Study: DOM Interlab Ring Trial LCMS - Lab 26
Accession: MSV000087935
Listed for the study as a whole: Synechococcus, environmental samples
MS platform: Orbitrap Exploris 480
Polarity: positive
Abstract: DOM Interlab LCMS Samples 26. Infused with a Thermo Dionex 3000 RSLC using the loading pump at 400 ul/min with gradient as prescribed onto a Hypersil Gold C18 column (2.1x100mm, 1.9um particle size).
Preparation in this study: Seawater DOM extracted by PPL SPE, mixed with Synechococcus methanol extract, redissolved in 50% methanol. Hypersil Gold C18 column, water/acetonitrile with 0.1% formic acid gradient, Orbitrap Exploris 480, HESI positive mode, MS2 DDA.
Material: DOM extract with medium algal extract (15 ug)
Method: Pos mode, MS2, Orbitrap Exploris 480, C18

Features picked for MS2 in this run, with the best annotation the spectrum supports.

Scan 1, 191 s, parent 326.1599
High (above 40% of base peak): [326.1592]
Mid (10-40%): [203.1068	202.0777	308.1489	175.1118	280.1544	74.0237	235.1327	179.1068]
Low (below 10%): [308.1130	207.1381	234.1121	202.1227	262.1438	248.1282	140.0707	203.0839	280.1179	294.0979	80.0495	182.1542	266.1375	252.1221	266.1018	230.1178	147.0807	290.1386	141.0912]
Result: C16H24NO6+; most likely C16H23NO6 as [M+H]+. No structure assigned. Likely class: Carboxylic acids and derivatives. Confidence 0.93.
Peak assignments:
m/z 74.0237 C2H4NO2+
m/z 80.0495 C5H6N+
m/z 140.0707 C7H10NO2+
m/z 141.0912 C8H13O2+
m/z 147.0807 C10H11O+
m/z 175.1118 C12H15O+
m/z 179.1068 C11H15O2+
m/z 182.1542 C11H20NO+
m/z 202.1227 C13H16NO+
m/z 203.1068 C13H15O2+
m/z 207.1381 C13H19O2+
m/z 230.1178 C14H16NO2+
m/z 234.1121 C13H16NO3+
m/z 235.1327 C14H19O3+
m/z 248.1282 C14H18NO3+
m/z 252.1221 C13H18NO4+
m/z 262.1438 C15H20NO3+
m/z 266.1018 C13H16NO5+
m/z 280.1179 C14H18NO5+
m/z 280.1544 C15H22NO4+
m/z 290.1386 C16H20NO4+
m/z 308.1489 C16H22NO5+
m/z 326.1592 precursor

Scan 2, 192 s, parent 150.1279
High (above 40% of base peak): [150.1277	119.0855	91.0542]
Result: Ion formula C10H16N+; adduct and structure open. Likely class: Benzene and substituted derivatives. Confidence 1.00.
Peak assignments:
m/z 91.0542 C7H7+
m/z 119.0855 C9H11+
m/z 150.1277 precursor

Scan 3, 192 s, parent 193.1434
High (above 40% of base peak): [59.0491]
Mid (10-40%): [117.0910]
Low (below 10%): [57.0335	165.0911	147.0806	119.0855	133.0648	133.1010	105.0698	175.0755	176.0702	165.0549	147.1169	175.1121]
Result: C9H21O4+; most likely C9H20O4 as [M+H]+. No structure assigned. Likely class: Organooxygen compounds. Confidence 0.98.
Peak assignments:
m/z 57.0335 C3H5O+
m/z 59.0491 C3H7O+
m/z 117.0910 C6H13O2+
Chance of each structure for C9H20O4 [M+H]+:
2-[2-(2-hydroxypropoxy)propoxy]propan-1-ol, CC(O)COC(C)COC(C)CO (0.33)
3-[3-(3-hydroxypropoxy)propoxy]propan-1-ol, OCCCOCCCOCCCO (0.07)
other (0.60)

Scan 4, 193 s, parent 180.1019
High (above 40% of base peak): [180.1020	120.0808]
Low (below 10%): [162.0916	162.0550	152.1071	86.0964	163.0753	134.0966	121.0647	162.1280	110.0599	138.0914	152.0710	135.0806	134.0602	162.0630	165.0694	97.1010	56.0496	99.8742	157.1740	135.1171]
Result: C10H14NO2+; most likely C10H13NO2 as [M+H]+. No structure assigned. Confidence 0.94.
Peak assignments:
m/z 120.0808 C8H10N+
m/z 121.0647 C8H9O+
m/z 134.0966 C9H12N+
m/z 152.1071 C9H14NO+
m/z 162.0916 C10H12NO+
m/z 163.0753 C10H11O2+
m/z 180.1020 precursor
Chance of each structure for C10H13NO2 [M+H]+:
Methyl l-phenylalaninate, COC(=O)C(N)Cc1ccccc1 (0.15)
other (0.85)

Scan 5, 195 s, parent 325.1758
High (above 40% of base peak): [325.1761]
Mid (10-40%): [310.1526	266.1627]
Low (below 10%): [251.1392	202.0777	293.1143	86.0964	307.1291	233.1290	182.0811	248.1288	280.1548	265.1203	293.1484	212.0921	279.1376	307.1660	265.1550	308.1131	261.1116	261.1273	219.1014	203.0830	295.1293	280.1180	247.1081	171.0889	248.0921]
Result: C16H25N2O5+; most likely C16H24N2O5 as [M+H]+. No structure assigned. Confidence 0.83.
Peak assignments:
m/z 86.0964 C5H12N+
m/z 182.0811 C9H12NO3+
m/z 212.0921 C10H14NO4+
m/z 219.1014 C13H15O3+
m/z 233.1290 C13H17N2O2+
m/z 247.1081 C13H15N2O3+
m/z 248.0921 C13H14NO4+
m/z 248.1288 C14H18NO3+
m/z 251.1392 C13H19N2O3+
m/z 261.1116 C15H17O4+
m/z 265.1550 C14H21N2O3+
m/z 266.1627 C14H22N2O3+•
m/z 280.1180 C14H18NO5+
m/z 280.1548 C15H22NO4+
m/z 295.1293 C14H19N2O5+
m/z 307.1660 C16H23N2O4+
m/z 310.1526 C15H22N2O5+•
m/z 325.1761 precursor
Chance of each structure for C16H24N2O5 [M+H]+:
COC1=C(NC2=CCCCC2)CC(O)(CO)CC1=NCC(=O)O (in silico) (0.15)
other (0.85)

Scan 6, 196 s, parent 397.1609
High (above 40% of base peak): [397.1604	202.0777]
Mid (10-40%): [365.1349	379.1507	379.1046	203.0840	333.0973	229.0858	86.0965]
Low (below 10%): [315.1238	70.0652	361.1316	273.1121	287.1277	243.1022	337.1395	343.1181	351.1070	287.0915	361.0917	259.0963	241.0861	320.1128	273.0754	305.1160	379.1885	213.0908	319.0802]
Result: Ion formula probably C18H25N2O8+. Confidence 0.56.
Peak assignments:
m/z 70.0652 C4H8N+
m/z 86.0965 C5H12N+
m/z 213.0908 C14H13O2+
m/z 229.0858 C14H13O3+
m/z 241.0861 C15H13O3+
m/z 243.1022 C15H15O3+
m/z 259.0963 C15H15O4+
m/z 273.0754 C15H13O5+
m/z 273.1121 C16H17O4+
m/z 287.0915 C16H15O5+
m/z 287.1277 C17H19O4+
m/z 319.0802 C16H15O7+
m/z 320.1128 C16H18NO6+
m/z 333.0973 C17H17O7+
m/z 337.1395 C16H21N2O6+
m/z 351.1070 C17H19O8+
m/z 365.1349 C17H21N2O7+
m/z 379.1507 C18H23N2O7+
m/z 397.1604 precursor

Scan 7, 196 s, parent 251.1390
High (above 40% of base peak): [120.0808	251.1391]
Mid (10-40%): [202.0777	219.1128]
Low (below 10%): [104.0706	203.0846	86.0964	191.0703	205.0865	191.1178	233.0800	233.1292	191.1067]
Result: C13H19N2O3+; most likely C13H18N2O3 as [M+H]+. No structure assigned. Likely class: Carboxylic acids and derivatives. Confidence 0.98.
Peak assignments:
m/z 86.0964 C5H12N+
m/z 104.0706 C4H10NO2+
m/z 120.0808 C8H10N+
m/z 219.1128 C12H15N2O2+
m/z 251.1391 precursor

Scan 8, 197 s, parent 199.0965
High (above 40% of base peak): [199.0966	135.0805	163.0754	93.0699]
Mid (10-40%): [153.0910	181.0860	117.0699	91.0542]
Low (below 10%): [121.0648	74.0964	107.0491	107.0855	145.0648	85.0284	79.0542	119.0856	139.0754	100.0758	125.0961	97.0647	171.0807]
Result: Ion formula C10H15O4+; adduct and structure open. Confidence 1.00.
Peak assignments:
m/z 79.0542 C6H7+
m/z 85.0284 C4H5O2+
m/z 91.0542 C7H7+
m/z 93.0699 C7H9+
m/z 107.0491 C7H7O+
m/z 107.0855 C8H11+
m/z 117.0699 C9H9+
m/z 121.0648 C8H9O+
m/z 135.0805 C9H11O+
m/z 145.0648 C10H9O+
m/z 153.0910 C9H13O2+
m/z 163.0754 C10H11O2+
m/z 181.0860 C10H13O3+
m/z 199.0966 precursor
